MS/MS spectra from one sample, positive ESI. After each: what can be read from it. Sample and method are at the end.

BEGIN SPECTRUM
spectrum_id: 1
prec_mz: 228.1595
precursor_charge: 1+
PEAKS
74.024;6 C2H4NO2+
80.049;6 C5H6N+
95.086;13 C7H11+
108.081;4
112.039;4 C5H6NO2+
122.096;100 C8H12N+
123.080;7 C8H11O+
136.112;5 C9H14N+ loss of C3H8O3
140.071;3
150.091;10 C9H12NO+ loss of C3H10O2
154.086;8 C8H12NO2+ loss of C4H10O
154.123;3
168.102;6 C9H14NO2+ loss of C3H8O
182.118;72 C10H16NO2+ loss of C2H6O
184.087;4
196.097;5
210.149;4 C12H20NO2+ loss of H2O
228.160;20 C12H22NO3+ (precursor)
END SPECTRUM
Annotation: C12H22NO3+; most likely C12H21NO3 as [M+H]+. No structure assigned. It comes off at 305 s.

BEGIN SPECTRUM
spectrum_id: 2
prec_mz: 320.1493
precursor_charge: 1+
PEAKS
96.081;4 C6H10N+
116.070;3 C5H10NO2+
186.076;7 C8H12NO4+
202.123;7 C13H16NO+
202.159;4 C14H20N+
230.118;2
230.154;61 C15H20NO+ loss of C2H2O4
240.138;4 C16H18NO+ loss of CH4O4
248.129;2
258.149;26 C16H20NO2+ loss of CH2O3
276.159;12 C16H22NO3+ loss of CO2
302.137;5
320.149;100 C17H22NO5+ (precursor)
END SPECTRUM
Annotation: C17H22NO5+; most likely C17H21NO5 as [M+H]+. No structure assigned. It comes off at 300 s.

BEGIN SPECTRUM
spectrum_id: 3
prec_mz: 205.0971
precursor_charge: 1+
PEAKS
117.070;4
118.065;7 C8H8N+ loss of C3H5NO2
132.081;4 C9H10N+ loss of C2H3NO2
144.081;12 C10H10N+ loss of CH3NO2
146.060;73 C9H8NO+ loss of C2H5NO
159.080;4
159.092;11 C10H11N2+ loss of CH2O2
170.060;5 C11H8NO+ loss of H2O + NH3
187.075;4
187.086;4
188.071;100 C11H10NO2+ loss of NH3
205.097;46 C11H13N2O2+ (precursor)
END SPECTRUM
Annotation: [M+H]+, C11H12N2O2, NC(Cc1c[nH]c2ccccc12)C(=O)O, Tryptophan [level 2] The isomer O=C(O)CNCc1c[nH]c2ccccc12 fits about as well. It comes off at 298 s.

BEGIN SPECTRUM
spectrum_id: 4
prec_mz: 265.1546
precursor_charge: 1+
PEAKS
178.110;2
191.118;2
203.118;4 C12H15N2O+ loss of C2H6O2
219.113;4 C12H15N2O2+ loss of C2H6O
219.149;18 C13H19N2O+ loss of CH2O2
233.092;2
237.123;6 C12H17N2O3+ loss of C2H4
247.108;10
247.144;68 C14H19N2O2+ loss of H2O
248.128;2
265.154;100 C14H21N2O3+ (precursor)
END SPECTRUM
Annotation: The ion is C14H21N2O3+. It comes off at 309 s.

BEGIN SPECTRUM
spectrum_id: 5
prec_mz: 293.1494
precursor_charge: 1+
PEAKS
85.028;1
105.070;1 C8H9+
110.060;1 C6H8NO+
121.064;1
122.060;2 C7H8NO+
124.075;1
131.085;1
136.075;4 C8H10NO+
137.060;1
138.055;1
139.086;1
159.080;1
176.106;1 C11H14NO+
203.154;2 C13H19N2+ loss of C2H2O4
204.138;1
205.086;1
205.097;1 C11H13N2O2+ loss of C4H8O2
215.117;1 C13H15N2O+ loss of C2H6O3
218.117;1
229.133;4 C14H17N2O+ loss of CH2O2 + H2O
231.112;1
231.149;22 C14H19N2O+ loss of CH2O3
233.091;4 C12H13N2O3+ loss of C3H8O
233.128;3 C13H17N2O2+ loss of C2H4O2
247.095;2
247.107;5 C13H15N2O3+ loss of C2H6O
247.144;6 C14H19N2O2+ loss of CH2O2
248.128;1 C14H18NO3+ loss of CH3NO
249.160;9 C14H21N2O2+ loss of CO2
261.122;2
264.122;1
265.118;1
275.103;7
275.139;32 C15H19N2O3+ loss of H2O
276.122;3 C15H18NO4+ loss of NH3
293.149;100 C15H21N2O4+ (precursor)
END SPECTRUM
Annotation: The ion is C15H21N2O4+. It comes off at 298 s.

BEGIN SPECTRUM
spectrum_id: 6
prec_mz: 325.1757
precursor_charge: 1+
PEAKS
110.060;5 C6H8NO+
124.076;21 C7H10NO+
136.076;100 C8H10NO+
141.055;10 C7H9O3+
153.102;79 C8H13N2O+
155.070;25 C8H11O3+
173.096;12 C12H13O+
188.071;5
190.087;12 C11H12NO2+
190.123;14 C12H16NO+
208.097;5 C11H14NO3+
218.117;35 C13H16NO2+
219.102;5 C13H15O3+
220.097;6 C12H14NO3+
230.118;5 C14H16NO2+ loss of C2H9NO3
234.112;10 C13H16NO3+ loss of C3H9NO2
244.097;5 C14H14NO3+ loss of C2H11NO2
247.108;5 C13H15N2O3+ loss of C3H10O2
247.144;16 C14H19N2O2+ loss of C2H6O3
250.144;15 C14H20NO3+ loss of C2H5NO2
261.112;7 C15H17O4+ loss of CH8N2O
261.123;8 C14H17N2O3+ loss of C2H8O2
262.107;5 C14H16NO4+ loss of C2H9NO
263.139;6 C14H19N2O3+ loss of C2H6O2
264.123;11 C14H18NO4+ loss of C2H7NO
265.118;13 C13H17N2O4+ loss of C3H8O
275.103;5
278.139;69 C15H20NO4+ loss of CH5NO
279.134;20 C14H19N2O4+ loss of C2H6O
280.118;14 C14H18NO5+ loss of C2H7N
290.102;5
293.114;9
307.129;43
307.165;21 C16H23N2O4+ loss of H2O
308.113;15
325.174;86 C16H25N2O5+ (precursor)
END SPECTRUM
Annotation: The ion is C16H25N2O5+. It comes off at 308 s.

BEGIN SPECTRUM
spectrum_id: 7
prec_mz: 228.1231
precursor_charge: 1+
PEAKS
74.024;5 C2H4NO2+
80.049;7 C5H6N+
95.085;13 C7H11+
112.039;4
122.096;100 C8H12N+
123.080;6 C8H11O+
150.091;10 C9H12NO+ loss of C2H6O3
154.086;6 C8H12NO2+ loss of C3H6O2
168.102;6 C9H14NO2+ loss of C2H4O2
182.118;72 C10H16NO2+ loss of CH2O2
196.097;5 C10H14NO3+ loss of CH4O
228.123;53 C11H18NO4+ (precursor)
END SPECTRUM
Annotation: C11H18NO4+; most likely C11H17NO4 as [M+H]+. No structure assigned. It comes off at 306 s.
Candidates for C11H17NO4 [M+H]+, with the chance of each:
- C=C(C)C1CNC(C(=O)O)C1CC(=O)OC (in silico), p=0.15
- none of these, p=0.85

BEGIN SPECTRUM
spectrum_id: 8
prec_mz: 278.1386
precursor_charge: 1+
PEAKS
70.065;1 C4H8N+
91.042;1 C6H5N+•
138.091;1 C8H12NO+
164.070;1 C9H10NO2+
171.117;3 C13H15+
172.112;1 C12H14N+
175.075;1 C11H11O2+
204.102;2 C12H14NO2+ loss of C3H6O2
214.086;1 C13H12NO2+ loss of C2H8O2
218.117;4 C13H16NO2+ loss of C2H4O2
232.096;2 C13H14NO3+ loss of C2H6O
232.133;4 C14H18NO2+ loss of CH2O2
233.129;1
242.839;1
246.112;4 C14H16NO3+ loss of CH4O
250.107;1 C13H16NO4+ loss of C2H4
260.091;1
260.128;3 C15H18NO3+ loss of H2O
278.138;100 C15H20NO4+ (precursor)
END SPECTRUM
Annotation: The ion is C15H20NO4+. It comes off at 295 s.

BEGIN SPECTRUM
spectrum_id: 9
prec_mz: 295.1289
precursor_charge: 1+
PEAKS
86.096;8 C5H12N+
109.065;4 C7H9O+
110.060;3 C6H8NO+
119.049;4 C8H7O+
120.081;7 C8H10N+
131.086;3 C10H11+
136.076;52 C8H10NO+
147.080;3 C10H11O+
161.059;3 C10H9O2+
161.107;10 C10H13N2+
166.086;3 C9H12NO2+
176.071;4 C10H10NO2+
179.081;3 C9H11N2O2+
189.091;8 C12H13O2+
203.107;3 C13H15O2+ loss of CH4N2O3
206.118;3 C12H16NO2+ loss of C2H3NO3
207.102;3 C12H15O3+ loss of C2H4N2O2
215.082;6 C12H11N2O2+ loss of C2H8O3
221.092;3 C11H13N2O3+ loss of C3H6O2
231.101;3
231.112;3 C13H15N2O2+ loss of CH2O2 + H2O
233.092;9 C12H13N2O3+ loss of C2H6O2
235.097;3 C13H15O4+ loss of CH4N2O
235.108;9 C12H15N2O3+ loss of C2H4O2
236.092;3 C12H14NO4+ loss of C2H5NO
249.112;4
249.123;8 C13H17N2O3+ loss of CH2O2
250.107;3 C13H16NO4+ loss of CH3NO
263.067;4
263.102;7 C13H15N2O4+ loss of CH4O
267.134;3 C13H19N2O4+ loss of CO
277.083;14
277.119;26 C14H17N2O4+ loss of H2O
277.154;8
278.102;4 C14H16NO5+ loss of NH3
295.129;100 C14H19N2O5+ (precursor)
END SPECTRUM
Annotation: C14H19N2O5+; most likely C14H18N2O5 as [M+H]+. No structure assigned. It comes off at 304 s.
Candidates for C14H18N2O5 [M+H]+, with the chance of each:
- Glutamylphenylalanine, NC(CCC(=O)NC(Cc1ccccc1)C(=O)O)C(=O)O, p=0.12
- YHP dipeptide, NC(Cc1ccc(O)cc1)C(=O)N1CC(O)CC1C(=O)O, p=0.04
- none of these, p=0.84

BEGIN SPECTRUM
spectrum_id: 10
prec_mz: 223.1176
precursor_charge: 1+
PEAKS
59.049;29 C3H7O+
87.044;6 C4H7O2+
89.060;8 C4H9O2+
117.055;100 C5H9O3+
163.075;3
163.097;3
177.091;3
205.097;4
223.117;4 C9H19O6+ (precursor)
END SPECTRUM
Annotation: C9H19O6+; most likely C9H18O6 as [M+H]+. No structure assigned. It comes off at 302 s.
Candidates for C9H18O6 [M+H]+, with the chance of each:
- methyl 2-[2-[2-(2-hydroxyethoxy)ethoxy]ethoxy]acetate, COC(=O)COCCOCCOCCO, p=0.22
- 2-[2-(2-hydroxyethoxy)ethoxy]ethyl 2-methoxyacetate, COCC(=O)OCCOCCOCCO, p=0.12
- none of these, p=0.66

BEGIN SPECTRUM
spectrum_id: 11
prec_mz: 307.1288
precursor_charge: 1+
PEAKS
83.049;2 C5H7O+
108.044;5 C6H6NO+
122.060;4 C7H8NO+
124.076;2 C7H10NO+
138.055;3 C7H8NO2+
140.071;14 C7H10NO2+
150.055;2 C8H8NO2+
157.101;2 C12H13+
168.065;13 C8H10NO3+
173.096;3 C12H13O+
189.090;2 C12H13O2+
190.086;2 C11H12NO2+
201.091;2 C13H13O2+
202.086;1 C12H12NO2+
203.081;2 C11H11N2O2+
215.082;2 C12H11N2O2+ loss of C3H8O3
215.107;1 C14H15O2+ loss of CH4N2O3
216.102;2 C13H14NO2+ loss of C2H5NO3
218.117;3 C13H16NO2+ loss of C2H3NO3
229.086;2 C14H13O3+ loss of CH6N2O2
229.097;5 C13H13N2O2+ loss of C2H6O3
243.112;1 C14H15N2O2+ loss of CH2O2 + H2O
244.095;2
245.129;2 C14H17N2O2+ loss of CH2O3
246.113;2 C14H16NO3+ loss of CH3NO2
247.108;5 C13H15N2O3+ loss of C2H4O2
257.092;8 C14H13N2O3+ loss of CH6O2
261.124;7 C14H17N2O3+ loss of CH2O2
275.103;31 C14H15N2O4+ loss of CH4O
278.138;3
279.134;2 C14H19N2O4+ loss of CO
289.082;2
289.119;18 C15H17N2O4+ loss of H2O
289.155;2
290.102;3 C15H16NO5+ loss of NH3
307.129;100 C15H19N2O5+ (precursor)
END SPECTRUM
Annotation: The ion is C15H19N2O5+. It comes off at 307 s.

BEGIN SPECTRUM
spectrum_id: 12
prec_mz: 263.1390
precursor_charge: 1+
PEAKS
120.081;1
132.081;1
144.081;5 C10H10N+
158.097;13 C11H12N+
159.092;1
161.096;1
168.081;1 C12H10N+ loss of C2H9NO3
174.091;4 C11H12NO+ loss of C3H7NO2
185.107;3 C12H13N2+ loss of C2H6O3
189.102;1
198.079;2
203.082;3 C11H11N2O2+ loss of C3H8O
203.118;2 C12H15N2O+ loss of C2H4O2
213.102;27 C13H13N2O+ loss of CH6O2
216.102;12 C13H14NO2+ loss of CH5NO
217.086;1 C13H13O3+ loss of CH6N2
217.097;1
230.105;1
231.076;1
231.113;15 C13H15N2O2+ loss of CH4O
245.093;4
245.128;22 C14H17N2O2+ loss of H2O
263.139;100 C14H19N2O3+ (precursor)
END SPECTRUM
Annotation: The ion is C14H19N2O3+. It comes off at 302 s.

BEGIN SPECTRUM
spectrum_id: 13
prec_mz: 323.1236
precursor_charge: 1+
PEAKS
124.076;3 C7H10NO+
138.092;5 C8H12NO+
140.070;3 C7H10NO2+
150.055;3 C8H8NO2+
161.096;4 C11H13O+
163.075;3 C10H11O2+
168.066;3 C8H10NO3+
171.081;3 C12H11O+
175.075;3 C11H11O2+
189.091;4 C12H13O2+
203.071;3 C12H11O3+
213.092;4 C14H13O2+
216.102;4 C13H14NO2+
217.087;4 C13H13O3+
231.102;3 C14H15O3+ loss of CH4N2O3
231.113;3 C13H15N2O2+ loss of C2H4O4
233.092;3 C12H13N2O3+ loss of C3H6O3
233.128;3 C13H17N2O2+ loss of C2H2O4
241.086;3
242.081;3 C14H12NO3+ loss of CH7NO3
245.081;4 C14H13O4+ loss of CH6N2O2
248.990;3
249.124;3 C13H17N2O3+ loss of C2H2O3
263.091;3 C14H15O5+ loss of CH4N2O
263.103;4 C13H15N2O4+ loss of C2H4O2
273.087;5 C14H13N2O4+ loss of CH6O2
277.118;15 C14H17N2O4+ loss of CH2O2
278.102;5 C14H16NO5+ loss of CH3NO
279.134;8 C14H19N2O4+ loss of CO2
287.103;5 C15H15N2O4+ loss of 2 H2O
291.097;20 C14H15N2O5+ loss of CH4O
291.134;10
305.114;36 C15H17N2O5+ loss of H2O
305.150;15
306.097;4 C15H16NO6+ loss of NH3
323.124;100 C15H19N2O6+ (precursor)
END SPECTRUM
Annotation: The ion is C15H19N2O6+. It comes off at 298 s.

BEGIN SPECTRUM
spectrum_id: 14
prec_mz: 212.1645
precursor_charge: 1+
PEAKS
84.081;10 C5H10N+
138.128;33 C9H16N+ loss of C3H6O2
152.071;3
194.081;3
212.165;100 C12H22NO2+ (precursor)
END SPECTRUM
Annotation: The ion is C12H22NO2+. It comes off at 307 s.

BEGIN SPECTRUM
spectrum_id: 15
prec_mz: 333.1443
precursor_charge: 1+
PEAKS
241.097;14 C14H13N2O2+ loss of C3H8O3
242.105;5
255.113;5 C15H15N2O2+ loss of C2H6O3
283.107;6 C16H15N2O3+ loss of CH6O2
287.140;6 C16H19N2O3+ loss of CH2O2
301.118;5 C16H17N2O4+ loss of CH4O
315.134;100 C17H19N2O4+ loss of H2O
333.144;53 C17H21N2O5+ (precursor)
END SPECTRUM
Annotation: C17H21N2O5+; most likely C17H20N2O5 as [M+H]+. No structure assigned. It comes off at 309 s.

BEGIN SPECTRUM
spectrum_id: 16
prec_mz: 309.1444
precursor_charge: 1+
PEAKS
116.071;6 C5H10NO2+
120.081;69 C8H10N+
124.076;5 C7H10NO+
136.076;3
162.076;26 C6H12NO4+
175.075;3 C11H11O2+
217.086;2
245.128;6 C14H17N2O2+ loss of CH2O2 + H2O
247.144;5 C14H19N2O2+ loss of CH2O3
249.123;3
263.103;6 C13H15N2O4+ loss of C2H6O
263.139;5 C14H19N2O3+ loss of CH2O2
264.122;2
265.118;2
273.124;3
277.118;5 C14H17N2O4+ loss of CH4O
291.098;8
291.134;26 C15H19N2O4+ loss of H2O
292.081;3
292.117;6 C15H18NO5+ loss of NH3
309.144;100 C15H21N2O5+ (precursor)
END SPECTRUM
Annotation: C15H21N2O5+; most likely C15H20N2O5 as [M+H]+. No structure assigned. It comes off at 300 s.

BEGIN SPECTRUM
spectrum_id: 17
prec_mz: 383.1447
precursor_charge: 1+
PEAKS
70.065;4 C4H8N+
105.070;4 C8H9+
107.049;3 C7H7O+
109.065;5 C7H9O+
122.071;10
155.070;4 C8H11O3+
162.008;3
189.091;4 C12H13O2+
203.081;3 C11H11N2O2+
213.090;3 C14H13O2+
219.076;3 C11H11N2O3+
231.101;4 C14H15O3+
241.085;3 C15H13O3+
245.092;3 C13H13N2O3+
245.118;3 C15H17O3+
261.124;10 C14H17N2O3+
267.754;3
273.088;3 C14H13N2O4+
273.111;4
275.103;4 C14H15N2O4+
291.099;9 C14H15N2O5+ loss of C3H8O3
301.107;4
305.114;4
306.134;3 C16H20NO5+ loss of CH3NO3
307.129;10 C15H19N2O5+ loss of C2H4O3
319.093;11 C15H15N2O6+ loss of C2H8O2
319.116;3
321.146;3 C16H21N2O5+ loss of CH2O3
323.123;4 C15H19N2O6+ loss of C2H4O2
333.108;11 C16H17N2O6+ loss of CH6O2
339.136;3
347.112;4
351.119;55 C16H19N2O7+ loss of CH4O
365.136;35 C17H21N2O7+ loss of H2O
366.118;3 C17H20NO8+ loss of NH3
383.145;100 C17H23N2O8+ (precursor)
END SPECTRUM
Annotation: Best ion formula, uncertain: C17H23N2O8+. It comes off at 301 s.

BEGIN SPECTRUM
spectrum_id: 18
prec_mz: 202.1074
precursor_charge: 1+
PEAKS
55.055;4
79.054;6 C6H7+
83.049;20 C5H7O+
84.045;6 C4H6NO+
85.028;24 C4H5O2+
86.060;16 C4H8NO+
93.070;4 C7H9+
96.044;4 C5H6NO+
96.081;4
98.060;9 C5H8NO+
100.076;6 C5H10NO+
101.060;6 C5H9O2+
107.049;15 C7H7O+ loss of C2H9NO3
110.060;17 C6H8NO+ loss of C3H8O3
111.044;7 C6H7O2+ loss of C3H9NO2
114.055;6 C5H8NO2+ loss of C4H8O2
121.065;52 C8H9O+ loss of CH7NO3
124.076;4
125.060;15 C7H9O2+ loss of C2H7NO2
126.055;4
128.071;19 C6H10NO2+ loss of C3H6O2
139.076;13 C8H11O2+ loss of CH5NO2
142.050;4 C6H8NO3+ loss of C3H8O
142.087;20 C7H12NO2+ loss of C2H4O2
142.123;4
149.060;100 C9H9O2+ loss of 2 H2O + NH3
152.071;5 C8H10NO2+ loss of CH6O2
160.097;4 C7H14NO3+ loss of C2H2O
167.071;37 C9H11O3+ loss of H2O + NH3
170.081;4
174.092;4
184.043;4
184.052;5
184.097;14 C9H14NO3+ loss of H2O
185.081;56 C9H13O4+ loss of NH3
202.107;58 C9H16NO4+ (precursor)
END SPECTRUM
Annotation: The ion is C9H16NO4+. It comes off at 297 s.

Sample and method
Listed for the study as a whole: Synechococcus, environmental samples
MS platform: Q Exactive
Study design: Interlaboratory comparison of LC-MS/MS profiling of marine dissolved organic matter and algal extracts. Samples from one lab were run in positive mode with replicate injections.
Preparation in this study: Positive mode LC-MS/MS on a Q Exactive; marine dissolved organic matter and algal extracts.
Method: positive mode MS/MS, Q Exactive
Study: DOM Interlab-LCMS 2021 - lab22
